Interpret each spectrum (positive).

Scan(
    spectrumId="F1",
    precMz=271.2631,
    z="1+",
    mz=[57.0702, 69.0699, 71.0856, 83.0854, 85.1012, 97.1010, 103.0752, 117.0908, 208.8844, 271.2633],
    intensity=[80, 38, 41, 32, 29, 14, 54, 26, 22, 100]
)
C17H35O2+; most likely C17H34O2 as [M+H]+. No structure assigned. Class: Fatty Acyls. It comes off at 0.6 min.
Ranked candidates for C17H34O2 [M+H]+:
  18% Methyl hexadecanoate, CCCCCCCCCCCCCCCC(=O)OC
  82% not listed
Peak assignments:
  57.0702 = C4H9+
  69.0699 = C5H9+
  71.0856 = C5H11+
  83.0854 = C6H11+ (C11H24O2 lost)
  85.1012 = C6H13+ (C11H22O2 lost)
  97.1010 = C7H13+ (C10H22O2 lost)
  103.0752 = C5H11O2+ (C12H24 lost)
  117.0908 = C6H13O2+ (C11H22 lost)
  271.2633 = C17H35O2+ (precursor)

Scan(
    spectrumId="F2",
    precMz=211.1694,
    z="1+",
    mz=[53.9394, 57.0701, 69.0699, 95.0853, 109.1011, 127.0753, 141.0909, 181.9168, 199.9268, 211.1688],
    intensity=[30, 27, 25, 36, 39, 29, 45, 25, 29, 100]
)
C13H23O2+; most likely C13H22O2 as [M+H]+. No structure assigned. It comes off at 0.8 min.
Ranked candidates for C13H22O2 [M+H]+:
  8% 10-methyldodec-3-en-4-olide, CCC(C)CCCCCC1=CCC(=O)O1
  3% 5-methyl-3-(5-methylheptyl)furan-2(5H)-one, CCC(C)CCCCC1=CC(C)OC1=O
  89% not listed
Peak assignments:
  57.0701 = C4H9+ (C9H14O2 lost)
  69.0699 = C5H9+ (C8H14O2 lost)
  95.0853 = C7H11+ (C6H12O2 lost)
  109.1011 = C8H13+ (C5H10O2 lost)
  127.0753 = C7H11O2+ (C6H12 lost)
  141.0909 = C8H13O2+ (C5H10 lost)
  211.1688 = C13H23O2+ (precursor)

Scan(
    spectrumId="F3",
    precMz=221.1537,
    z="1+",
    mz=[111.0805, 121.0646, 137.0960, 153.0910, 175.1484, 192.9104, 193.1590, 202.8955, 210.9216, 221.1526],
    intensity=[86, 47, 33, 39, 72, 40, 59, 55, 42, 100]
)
Ion formula C14H21O2+; adduct and structure open. It comes off at 1.5 min.
Peak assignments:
  111.0805 = C7H11O+ (C7H10O lost)
  121.0646 = C8H9O+ (C6H12O lost)
  137.0960 = C9H13O+ (C5H8O lost)
  153.0910 = C9H13O2+ (C5H8 lost)
  175.1484 = C13H19+ (CH2O2 lost)
  193.1590 = C13H21O+ (CO lost)
  221.1526 = C14H21O2+ (precursor)

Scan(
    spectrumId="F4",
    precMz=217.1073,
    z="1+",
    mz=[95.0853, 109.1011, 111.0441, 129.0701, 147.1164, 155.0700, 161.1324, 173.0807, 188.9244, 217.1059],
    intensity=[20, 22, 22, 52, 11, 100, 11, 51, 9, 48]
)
Ion formula C10H17O5+; adduct and structure open. It comes off at 1.6 min.
Ranked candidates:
  30% Lactone G (AA-DEG), O=C1CCCCC(=O)OCCOCCO1 as [M+H]+
  10% bis(2-hydroxyethyl) hexanedioate, O=C(CCCCC(=O)OCCO)OCCO as [M+H-H2O]+
  9% 6-[2-(2-hydroxyethoxy)ethoxy]-6-oxohexanoic acid, O=C(O)CCCCC(=O)OCCOCCO as [M+H-H2O]+
  51% not listed
Peak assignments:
  95.0853 = C7H11+ (C3H6O5 lost)
  109.1011 = C8H13+ (C2H4O5 lost)
  111.0441 = C6H7O2+ (C4H10O3 lost)
  155.0700 = C8H11O3+ (C2H6O2 lost)
  173.0807 = C8H13O4+ (C2H4O lost)
  217.1059 = C10H17O5+ (precursor)

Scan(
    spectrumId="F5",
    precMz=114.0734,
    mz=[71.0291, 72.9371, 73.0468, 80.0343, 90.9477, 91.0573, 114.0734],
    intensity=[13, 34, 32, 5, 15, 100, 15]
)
Not annotated. It comes off at 3.2 min.

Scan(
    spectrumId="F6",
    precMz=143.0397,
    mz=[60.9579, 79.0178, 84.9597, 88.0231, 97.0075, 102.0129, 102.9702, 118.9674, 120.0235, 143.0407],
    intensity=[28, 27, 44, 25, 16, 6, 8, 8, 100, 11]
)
Not annotated. It comes off at 3.4 min.

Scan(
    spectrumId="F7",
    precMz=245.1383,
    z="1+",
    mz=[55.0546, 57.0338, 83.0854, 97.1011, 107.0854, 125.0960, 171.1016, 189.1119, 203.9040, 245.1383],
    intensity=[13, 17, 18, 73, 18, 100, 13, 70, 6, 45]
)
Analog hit: Diethyl 2-methyl-3-oxosuccinate | CCOC(=O)C(=O)C(C)C(=O)OCC | [M+H]+ | delta +42.0470 | +C3H6. That gives C12H20O5 ([M+H]+). The scaffold is a hypothesis. It comes off at 3.7 min.
Peak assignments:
  55.0546 = C4H7+ (C8H14O5 lost)
  57.0338 = C3H5O+ (C9H16O4 lost)
  83.0854 = C6H11+ (C6H10O5 lost)
  97.1011 = C7H13+ (C5H8O5 lost)
  107.0854 = C8H11+ (C4H10O5 lost)
  125.0960 = C8H13O+ (C4H8O4 lost)
  171.1016 = C9H15O3+ (C3H6O2 lost)
  189.1119 = C9H17O4+ (C3H4O lost)
  245.1383 = C12H21O5+ (precursor)

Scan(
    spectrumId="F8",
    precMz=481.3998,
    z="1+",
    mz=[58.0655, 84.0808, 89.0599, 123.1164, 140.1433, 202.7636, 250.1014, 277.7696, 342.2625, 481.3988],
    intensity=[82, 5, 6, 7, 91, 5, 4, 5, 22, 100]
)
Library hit: Bis(2,2,6,6-tetramethyl-4-piperidyl)sebacate; C28H52N2O4; [M+H]+; C(CCCCCCCC(=O)OC1CC(C)(C)NC(C)(C)C1)C(=O)OC1CC(C)(C)NC(C)(C)C1. It comes off at 3.8 min.
Peak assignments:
  58.0655 = C3H8N+
  84.0808 = C5H10N+ tetrahydropyridinium (piperidine type)
  123.1164 = C9H15+
  140.1433 = C9H18N+
  481.3988 = C28H53N2O4+ (precursor)

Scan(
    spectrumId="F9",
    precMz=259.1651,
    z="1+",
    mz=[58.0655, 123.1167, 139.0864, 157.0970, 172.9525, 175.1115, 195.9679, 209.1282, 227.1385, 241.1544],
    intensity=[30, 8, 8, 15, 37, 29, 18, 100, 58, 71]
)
C12H23N2O4+; most likely C12H22N2O4 as [M+H]+. No structure assigned. It comes off at 3.9 min.
Peak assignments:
  58.0655 = C3H8N+
  123.1167 = C9H15+ (C3H8N2O4 lost)
  139.0864 = C7H11N2O+ (C5H12O3 lost)
  157.0970 = C7H13N2O2+ (C5H10O2 lost)
  209.1282 = C11H17N2O2+ (CH6O2 lost)
  227.1385 = C11H19N2O3+ (CH4O lost)
  241.1544 = C12H21N2O3+ (H2O lost)

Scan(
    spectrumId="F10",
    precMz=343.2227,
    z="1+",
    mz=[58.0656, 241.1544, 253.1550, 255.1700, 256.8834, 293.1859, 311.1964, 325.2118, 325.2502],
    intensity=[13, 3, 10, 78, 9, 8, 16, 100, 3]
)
C17H31N2O5+; most likely C17H30N2O5 as [M+H]+. No structure assigned. It comes off at 4.8 min.
Ranked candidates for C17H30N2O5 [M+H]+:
  21% CCCCC12CN3CC(C)(CN(C1)C3C(O)C(O)C(O)CO)C2=O
  79% not listed
Peak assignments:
  58.0656 = C3H8N+
  253.1550 = C13H21N2O3+ (C4H10O2 lost)
  255.1700 = C13H23N2O3+ (C4H8O2 lost)
  293.1859 = C16H25N2O3+ (CH6O2 lost)
  311.1964 = C16H27N2O4+ (CH4O lost)
  325.2118 = C17H29N2O4+ (H2O lost)

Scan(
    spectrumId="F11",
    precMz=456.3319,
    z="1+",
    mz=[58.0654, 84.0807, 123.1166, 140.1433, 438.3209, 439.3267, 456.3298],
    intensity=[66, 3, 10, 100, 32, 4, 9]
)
C25H46NO6+; most likely C25H45NO6 as [M+H]+. No structure assigned. It comes off at 4.8 min.
Peak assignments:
  58.0654 = C3H8N+
  123.1166 = C9H15+
  140.1433 = C9H18N+
  438.3209 = C25H44NO5+ (H2O lost)
  456.3298 = C25H46NO6+ (precursor)

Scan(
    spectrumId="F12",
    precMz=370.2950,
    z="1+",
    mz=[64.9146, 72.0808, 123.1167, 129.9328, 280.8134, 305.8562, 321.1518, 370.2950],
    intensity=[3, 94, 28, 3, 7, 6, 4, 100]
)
Ion formula C21H40NO4+; adduct and structure open. It comes off at 4.9 min.
Peak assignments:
  72.0808 = C4H10N+
  123.1167 = C9H15+
  370.2950 = C21H40NO4+ (precursor)

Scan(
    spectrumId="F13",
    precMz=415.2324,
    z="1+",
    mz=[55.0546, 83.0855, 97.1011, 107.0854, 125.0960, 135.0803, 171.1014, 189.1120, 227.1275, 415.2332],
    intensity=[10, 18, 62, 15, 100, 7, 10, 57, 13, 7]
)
Ion formula C21H35O8+; adduct and structure open. It comes off at 5.1 min.
Peak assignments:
  55.0546 = C4H7+
  83.0855 = C6H11+
  97.1011 = C7H13+
  107.0854 = C8H11+
  125.0960 = C8H13O+
  135.0803 = C9H11O+
  171.1014 = C9H15O3+
  189.1120 = C9H17O4+
  227.1275 = C12H19O4+ (C9H16O4 lost)
  415.2332 = C21H35O8+ (precursor)

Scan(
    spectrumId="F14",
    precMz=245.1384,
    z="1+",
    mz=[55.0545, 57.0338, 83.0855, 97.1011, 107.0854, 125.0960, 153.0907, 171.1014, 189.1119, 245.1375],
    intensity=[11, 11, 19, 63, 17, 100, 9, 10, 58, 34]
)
Ion formula C12H21O5+; adduct and structure open. It comes off at 5.1 min.
Peak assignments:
  55.0545 = C4H7+ (C8H14O5 lost)
  57.0338 = C3H5O+ (C9H16O4 lost)
  83.0855 = C6H11+ (C6H10O5 lost)
  97.1011 = C7H13+ (C5H8O5 lost)
  107.0854 = C8H11+ (C4H10O5 lost)
  125.0960 = C8H13O+ (C4H8O4 lost)
  153.0907 = C9H13O2+ (C3H8O3 lost)
  171.1014 = C9H15O3+ (C3H6O2 lost)
  189.1119 = C9H17O4+ (C3H4O lost)
  245.1375 = C12H21O5+ (precursor)

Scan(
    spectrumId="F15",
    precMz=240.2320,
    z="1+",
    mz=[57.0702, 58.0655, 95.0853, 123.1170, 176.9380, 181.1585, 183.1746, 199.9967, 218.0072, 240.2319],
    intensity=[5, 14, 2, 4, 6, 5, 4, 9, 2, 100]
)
Ion formula C15H30NO+; adduct and structure open. It comes off at 5.3 min.
Peak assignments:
  57.0702 = C4H9+ (C11H21NO lost)
  58.0655 = C3H8N+ (C12H22O lost)
  95.0853 = C7H11+ (C8H19NO lost)
  123.1170 = C9H15+ (C6H15NO lost)
  181.1585 = C12H21O+ (C3H9N lost)
  183.1746 = C12H23O+ (C3H7N lost)
  240.2319 = C15H30NO+ (precursor)

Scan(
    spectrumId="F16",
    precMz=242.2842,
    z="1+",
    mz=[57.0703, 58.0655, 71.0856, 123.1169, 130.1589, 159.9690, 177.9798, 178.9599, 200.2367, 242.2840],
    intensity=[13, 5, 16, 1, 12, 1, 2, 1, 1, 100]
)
Ion formula C16H36N+; adduct and structure open. It comes off at 5.8 min.
Peak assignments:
  57.0703 = C4H9+ (C12H27N lost)
  58.0655 = C3H8N+ (C13H28 lost)
  71.0856 = C5H11+ (C11H25N lost)
  130.1589 = C8H20N+ (C8H16 lost)
  200.2367 = C13H30N+ (C3H6 lost)
  242.2840 = C16H36N+ (precursor)

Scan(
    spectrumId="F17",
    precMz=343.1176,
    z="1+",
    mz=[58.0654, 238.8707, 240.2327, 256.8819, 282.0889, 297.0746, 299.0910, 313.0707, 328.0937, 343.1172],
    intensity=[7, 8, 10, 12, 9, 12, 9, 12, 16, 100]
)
C19H19O6+; most likely C19H18O6 as [M+H]+. No structure assigned. It comes off at 5.8 min.
Peak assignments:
  282.0889 = C17H14O4+•
  297.0746 = C17H13O5+ (C2H6O lost)
  299.0910 = C17H15O5+ (C2H4O lost)
  313.0707 = C17H13O6+ (C2H6 lost)
  328.0937 = C18H16O6+•
  343.1172 = C19H19O6+ (precursor)

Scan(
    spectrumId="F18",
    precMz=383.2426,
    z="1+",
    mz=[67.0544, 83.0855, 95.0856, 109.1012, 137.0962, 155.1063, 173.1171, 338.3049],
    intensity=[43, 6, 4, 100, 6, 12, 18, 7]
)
Precursor ion composition C21H35O6+; no structure assigned. It comes off at 6.1 min.
Peak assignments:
  67.0544 = C5H7+
  83.0855 = C6H11+
  95.0856 = C7H11+
  109.1012 = C8H13+
  137.0962 = C9H13O+
  155.1063 = C9H15O2+
  173.1171 = C9H17O3+

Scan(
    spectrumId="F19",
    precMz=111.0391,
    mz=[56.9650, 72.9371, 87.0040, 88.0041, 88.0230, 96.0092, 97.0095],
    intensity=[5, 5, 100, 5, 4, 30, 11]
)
Not annotated. It comes off at 6.1 min.

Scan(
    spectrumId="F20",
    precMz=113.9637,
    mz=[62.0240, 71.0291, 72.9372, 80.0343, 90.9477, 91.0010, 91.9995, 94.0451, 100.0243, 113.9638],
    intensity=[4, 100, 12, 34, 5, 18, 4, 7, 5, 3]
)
Not annotated. It comes off at 6.4 min.

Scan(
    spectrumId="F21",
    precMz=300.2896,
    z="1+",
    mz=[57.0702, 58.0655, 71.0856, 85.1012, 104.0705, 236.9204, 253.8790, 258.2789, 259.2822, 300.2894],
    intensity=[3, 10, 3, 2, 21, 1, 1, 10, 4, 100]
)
Ion formula C18H38NO2+; adduct and structure open. It comes off at 6.4 min.
Peak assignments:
  57.0702 = C4H9+
  58.0655 = C3H8N+
  71.0856 = C5H11+
  85.1012 = C6H13+
  104.0705 = C4H10NO2+ (C14H28 lost)
  258.2789 = C16H36NO+ (C2H2O lost)
  300.2894 = C18H38NO2+ (precursor)

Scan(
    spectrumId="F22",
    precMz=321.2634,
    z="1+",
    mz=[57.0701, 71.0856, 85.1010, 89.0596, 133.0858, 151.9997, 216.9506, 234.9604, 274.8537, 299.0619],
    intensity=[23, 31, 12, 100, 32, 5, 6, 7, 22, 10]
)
C17H37O5+; most likely C17H36O5 as [M+H]+. No structure assigned. It comes off at 6.9 min.
Ranked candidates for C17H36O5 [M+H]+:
  30% 2-[2-[2-(2-nonoxyethoxy)ethoxy]ethoxy]ethanol, CCCCCCCCCOCCOCCOCCOCCO
  4% 2-[2-[2-[2-(7-methyloctoxy)ethoxy]ethoxy]ethoxy]ethanol, CC(C)CCCCCCOCCOCCOCCOCCO
  66% not listed
Peak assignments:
  57.0701 = C4H9+
  71.0856 = C5H11+
  85.1010 = C6H13+

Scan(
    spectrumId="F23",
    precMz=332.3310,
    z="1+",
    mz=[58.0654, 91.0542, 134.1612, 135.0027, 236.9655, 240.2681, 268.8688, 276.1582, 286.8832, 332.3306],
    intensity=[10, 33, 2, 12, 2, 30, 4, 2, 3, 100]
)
Benzyl-dimethyl-tetradecylammonium, CCCCCCCCCCCCCC[N+](C)(C)Cc1ccccc1 or a close isomer (C23H42N, [M]+). Class: Benzene and substituted derivatives. It comes off at 7.0 min.
Ranked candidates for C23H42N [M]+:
  93% Benzyl-dimethyl-tetradecylammonium, CCCCCCCCCCCCCC[N+](C)(C)Cc1ccccc1
  7% not listed
Peak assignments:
  58.0654 = C3H8N+
  91.0542 = C7H7+
  240.2681 = C16H34N+ (C7H8 lost)
  332.3306 = C23H42N+ (precursor)

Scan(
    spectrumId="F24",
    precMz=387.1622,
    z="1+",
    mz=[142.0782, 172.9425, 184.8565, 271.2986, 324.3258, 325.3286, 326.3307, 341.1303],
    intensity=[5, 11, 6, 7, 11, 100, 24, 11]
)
Unknown. It comes off at 7.4 min.

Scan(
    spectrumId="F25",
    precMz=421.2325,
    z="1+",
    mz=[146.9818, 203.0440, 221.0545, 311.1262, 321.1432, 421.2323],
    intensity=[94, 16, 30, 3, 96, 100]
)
C18H39NaO7P+; most likely C18H39O7P as [M+Na]+. No structure assigned. It comes off at 7.4 min.
Ranked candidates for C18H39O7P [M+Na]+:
  17% Tri(butoxyethyl)phosphate, CCCCOCCOP(=O)(OCCOCCCC)OCCOCCCC
  83% not listed
Peak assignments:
  146.9818 = C2H5NaO4P+
  203.0440 = C6H13NaO4P+
  221.0545 = C6H15NaO5P+
  321.1432 = C12H27NaO6P+ (C6H12O lost)
  421.2323 = C18H39NaO7P+ (precursor)

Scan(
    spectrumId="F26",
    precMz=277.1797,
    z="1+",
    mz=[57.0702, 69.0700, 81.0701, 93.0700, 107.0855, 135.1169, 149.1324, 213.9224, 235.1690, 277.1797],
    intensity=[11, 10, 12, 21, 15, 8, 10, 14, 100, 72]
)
Ion formula C17H25O3+; adduct and structure open. It comes off at 7.5 min.
Peak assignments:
  57.0702 = C4H9+
  69.0700 = C5H9+
  81.0701 = C6H9+ (C11H16O3 lost)
  93.0700 = C7H9+ (C10H16O3 lost)
  107.0855 = C8H11+ (C9H14O3 lost)
  135.1169 = C10H15+ (C7H10O3 lost)
  149.1324 = C11H17+ (C6H8O3 lost)
  235.1690 = C15H23O2+ (C2H2O lost)
  277.1797 = C17H25O3+ (precursor)

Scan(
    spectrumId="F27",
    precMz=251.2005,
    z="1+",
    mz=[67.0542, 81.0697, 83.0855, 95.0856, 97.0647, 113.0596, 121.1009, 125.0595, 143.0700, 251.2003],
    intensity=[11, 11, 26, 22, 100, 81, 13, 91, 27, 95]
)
Ion formula C16H27O2+; adduct and structure open. It comes off at 7.5 min.
Peak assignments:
  67.0542 = C5H7+ (C11H20O2 lost)
  81.0697 = C6H9+ (C10H18O2 lost)
  83.0855 = C6H11+ (C10H16O2 lost)
  95.0856 = C7H11+ (C9H16O2 lost)
  97.0647 = C6H9O+ (C10H18O lost)
  113.0596 = C6H9O2+ (C10H18 lost)
  121.1009 = C9H13+ (C7H14O2 lost)
  125.0595 = C7H9O2+ (C9H18 lost)
  251.2003 = C16H27O2+ (precursor)

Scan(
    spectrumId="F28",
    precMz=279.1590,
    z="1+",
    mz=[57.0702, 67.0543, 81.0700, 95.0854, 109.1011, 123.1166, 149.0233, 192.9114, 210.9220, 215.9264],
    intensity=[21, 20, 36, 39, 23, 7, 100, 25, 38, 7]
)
C16H23O4+; most likely C16H22O4 as [M+H]+. No structure assigned. It comes off at 7.6 min.
Ranked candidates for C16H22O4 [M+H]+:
  30% Dibutyl phthalate, CCCCOC(=O)c1ccccc1C(=O)OCCCC
  11% Diisobutyl phthalate, CC(C)COC(=O)c1ccccc1C(=O)OCC(C)C
  3% di-sec-butyl phthalate, CCC(C)OC(=O)c1ccccc1C(=O)OC(C)CC
  56% not listed
Peak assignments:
  57.0702 = C4H9+
  67.0543 = C5H7+
  81.0700 = C6H9+ (C10H14O4 lost)
  95.0854 = C7H11+ (C9H12O4 lost)
  109.1011 = C8H13+ (C8H10O4 lost)
  123.1166 = C9H15+ (C7H8O4 lost)
  149.0233 = C8H5O3+ (C8H18O lost)

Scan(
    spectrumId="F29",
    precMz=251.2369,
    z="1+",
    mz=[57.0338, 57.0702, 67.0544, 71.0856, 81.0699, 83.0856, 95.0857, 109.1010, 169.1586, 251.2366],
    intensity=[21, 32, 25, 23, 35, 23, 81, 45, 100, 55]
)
Ion formula C17H31O+; adduct and structure open. It comes off at 7.7 min.
Peak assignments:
  57.0338 = C3H5O+ (C14H26 lost)
  57.0702 = C4H9+ (C13H22O lost)
  67.0544 = C5H7+ (C12H24O lost)
  71.0856 = C5H11+ (C12H20O lost)
  81.0699 = C6H9+ (C11H22O lost)
  83.0856 = C6H11+ (C11H20O lost)
  95.0857 = C7H11+ (C10H20O lost)
  109.1010 = C8H13+ (C9H18O lost)
  169.1586 = C11H21O+ (C6H10 lost)
  251.2366 = C17H31O+ (precursor)

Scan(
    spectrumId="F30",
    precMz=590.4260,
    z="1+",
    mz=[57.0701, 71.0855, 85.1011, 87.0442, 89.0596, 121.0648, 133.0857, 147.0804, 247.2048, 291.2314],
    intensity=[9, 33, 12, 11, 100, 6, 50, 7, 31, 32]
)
C31H60NO9+; most likely C31H56O9 as [M+NH4]+. No structure assigned. It comes off at 7.8 min.
Ranked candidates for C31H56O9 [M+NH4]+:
  42% CCCCCCCCCc1ccc(OCCOCCOCCOCCOCCOCCOCCOCCO)cc1
  7% CCCCCCC(C)(C)c1ccc(OCCOCCOCCOCCOCCOCCOCCOCCO)cc1
  3% CCC(C)CCC(CC)c1ccc(OCCOCCOCCOCCOCCOCCOCCOCCO)cc1
  48% not listed
Peak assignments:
  57.0701 = C4H9+
  71.0855 = C5H11+
  85.1011 = C6H13+
  87.0442 = C4H7O2+
  121.0648 = C8H9O+
  147.0804 = C10H11O+
  247.2048 = C17H27O+
  291.2314 = C19H31O2+

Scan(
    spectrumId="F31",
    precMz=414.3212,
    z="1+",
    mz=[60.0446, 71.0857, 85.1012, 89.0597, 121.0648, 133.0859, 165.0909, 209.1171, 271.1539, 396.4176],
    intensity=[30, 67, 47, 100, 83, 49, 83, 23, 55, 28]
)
Ion formula C23H44NO5+; adduct and structure open. It comes off at 7.9 min.
Peak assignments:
  71.0857 = C5H11+
  85.1012 = C6H13+
  121.0648 = C8H9O+
  165.0909 = C10H13O2+
  209.1171 = C12H17O3+
  271.1539 = C14H23O5+ (C9H21N lost)

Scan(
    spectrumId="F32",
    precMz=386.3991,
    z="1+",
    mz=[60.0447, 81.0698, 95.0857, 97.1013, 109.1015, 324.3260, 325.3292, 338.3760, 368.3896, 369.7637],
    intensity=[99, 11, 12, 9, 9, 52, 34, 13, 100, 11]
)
C24H52NO2+; most likely C24H51NO2 as [M+H]+. No structure assigned. It comes off at 8.2 min.
Peak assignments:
  60.0447 = C2H6NO+
  81.0698 = C6H9+
  95.0857 = C7H11+
  97.1013 = C7H13+
  109.1015 = C8H13+
  324.3260 = C21H42NO+ (C3H10O lost)
  368.3896 = C24H50NO+ (H2O lost)

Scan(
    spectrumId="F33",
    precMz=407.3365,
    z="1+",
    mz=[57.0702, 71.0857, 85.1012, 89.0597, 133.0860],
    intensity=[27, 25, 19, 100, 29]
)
Neutral formula C22H46O6 ([M+H]+); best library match Laureth-5, SMILES CCCCCCCCCCCCOCCOCCOCCOCCOCCO. Branching and double-bond position are not determined by this spectrum. It comes off at 8.2 min.
Peak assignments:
  57.0702 = C4H9+
  71.0857 = C5H11+
  85.1012 = C6H13+

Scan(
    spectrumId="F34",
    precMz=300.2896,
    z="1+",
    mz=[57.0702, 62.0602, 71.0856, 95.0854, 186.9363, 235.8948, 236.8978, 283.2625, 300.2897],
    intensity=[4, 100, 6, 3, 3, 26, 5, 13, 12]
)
Fragments are those of a N-acylethanolamine. Mass fits NAE 16:0, C18H37NO2, as [M+H]+. It comes off at 8.3 min.
Peak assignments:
  57.0702 = C4H9+
  62.0602 = C2H8NO+
  71.0856 = C5H11+
  283.2625 = C18H35O2+ (NH3 lost)
  300.2897 = C18H38NO2+ (precursor)

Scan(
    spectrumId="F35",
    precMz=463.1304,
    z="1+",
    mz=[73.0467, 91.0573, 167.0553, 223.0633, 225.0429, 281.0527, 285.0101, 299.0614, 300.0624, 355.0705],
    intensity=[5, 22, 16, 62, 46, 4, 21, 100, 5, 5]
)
Ion formula probably C23H22F3N2O3S+. It comes off at 8.3 min.
Peak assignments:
  91.0573 = C4H11S+
  299.0614 = C16H13NO3S+•
  355.0705 = C19H13F2N2OS+ (C4H9FO2 lost)

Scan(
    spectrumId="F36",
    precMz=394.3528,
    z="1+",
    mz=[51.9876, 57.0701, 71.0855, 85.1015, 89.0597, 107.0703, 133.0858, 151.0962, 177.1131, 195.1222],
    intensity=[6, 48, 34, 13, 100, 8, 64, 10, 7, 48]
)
C21H48NO5+; most likely C21H44O5 as [M+NH4]+. No structure assigned. It comes off at 8.4 min.
Ranked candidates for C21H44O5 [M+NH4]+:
  30% 2-[2-[2-(2-tridecoxyethoxy)ethoxy]ethoxy]ethanol, CCCCCCCCCCCCCOCCOCCOCCOCCO
  5% 2-[2-[2-[2-(11-methyldodecoxy)ethoxy]ethoxy]ethoxy]ethanol, CC(C)CCCCCCCCCCOCCOCCOCCOCCO
  65% not listed
Peak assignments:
  57.0701 = C4H9+
  71.0855 = C5H11+
  85.1015 = C6H13+
  107.0703 = C4H11O3+
  151.0962 = C6H15O4+
  195.1222 = C8H19O5+ (C13H29N lost)

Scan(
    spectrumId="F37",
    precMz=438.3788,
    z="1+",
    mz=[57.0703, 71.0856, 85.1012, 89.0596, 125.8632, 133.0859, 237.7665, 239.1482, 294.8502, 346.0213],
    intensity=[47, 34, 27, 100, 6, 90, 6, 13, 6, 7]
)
C23H52NO6+; most likely C23H48O6 as [M+NH4]+. No structure assigned. Class: Organooxygen compounds. It comes off at 8.4 min.
Ranked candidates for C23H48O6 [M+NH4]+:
  30% 2-[2-[2-[2-(2-tridecoxyethoxy)ethoxy]ethoxy]ethoxy]ethanol, CCCCCCCCCCCCCOCCOCCOCCOCCOCCO
  70% not listed
Peak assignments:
  57.0703 = C4H9+
  71.0856 = C5H11+
  85.1012 = C6H13+
  239.1482 = C10H23O6+ (C13H29N lost)

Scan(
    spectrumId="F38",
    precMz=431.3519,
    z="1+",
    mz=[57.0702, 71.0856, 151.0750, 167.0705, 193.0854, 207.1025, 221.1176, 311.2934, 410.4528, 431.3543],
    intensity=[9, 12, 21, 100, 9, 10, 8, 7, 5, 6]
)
Level 4: C28H47O3+. It comes off at 8.5 min.
Peak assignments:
  57.0702 = C4H9+
  71.0856 = C5H11+
  151.0750 = C9H11O2+
  167.0705 = C9H11O3+
  193.0854 = C11H13O3+
  221.1176 = C13H17O3+
  311.2934 = C20H39O2+ (C8H8O lost)
  431.3543 = C28H47O3+ (precursor)

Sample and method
Instrument: Q Exactive
Method: LC-MS/MS, Q Exactive, DDA
Run type: blank
Project: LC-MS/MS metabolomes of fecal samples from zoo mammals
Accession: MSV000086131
